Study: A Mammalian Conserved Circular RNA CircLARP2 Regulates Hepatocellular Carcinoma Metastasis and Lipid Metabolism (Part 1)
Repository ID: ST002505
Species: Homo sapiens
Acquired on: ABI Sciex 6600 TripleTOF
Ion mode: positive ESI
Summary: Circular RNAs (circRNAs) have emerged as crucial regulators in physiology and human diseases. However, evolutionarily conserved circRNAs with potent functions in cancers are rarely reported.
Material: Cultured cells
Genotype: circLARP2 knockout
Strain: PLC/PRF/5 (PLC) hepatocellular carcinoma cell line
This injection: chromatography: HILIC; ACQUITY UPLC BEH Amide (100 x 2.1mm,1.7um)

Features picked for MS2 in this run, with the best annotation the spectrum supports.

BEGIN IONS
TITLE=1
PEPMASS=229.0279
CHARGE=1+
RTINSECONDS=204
43.016 76
111.983 133
153.996 999 C6H4NO2S+ (C2H5NO2 lost)
END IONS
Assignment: Ion C8H9N2O4S+, likely [M+H]+ of C8H8N2O4S; structure open.

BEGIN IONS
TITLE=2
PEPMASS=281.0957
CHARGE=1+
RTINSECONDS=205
74.004 94
91.048 94
91.054 188 C7H7+ (C6H10N2O3S lost)
100.020 999 C4H6NS+ (C9H11NO3 lost)
118.033 94 C4H8NOS+ (C9H9NO2 lost)
119.044 94 C3H7N2O3+ (C10H10S lost)
136.061 282
136.077 282
146.031 376
151.030 94
164.049 94
238.068 94
END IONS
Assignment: Ion C13H17N2O3S+, likely [M+H]+ of C13H16N2O3S; structure open. Likely class: Carboxylic acids and derivatives.
Candidates for C13H16N2O3S [M+H]+, with the chance of each: O=C(Cc1ccccc1)NCC1NC(C(=O)O)CS1: 0.43; none of these: 0.57

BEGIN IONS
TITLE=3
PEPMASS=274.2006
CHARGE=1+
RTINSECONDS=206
70.063 98
85.029 999 C4H5O2+ (C10H23NO2 lost)
113.097 98 C7H13O+ (C7H15NO3 lost)
END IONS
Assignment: Composition C14H28NO4+; not identified further.
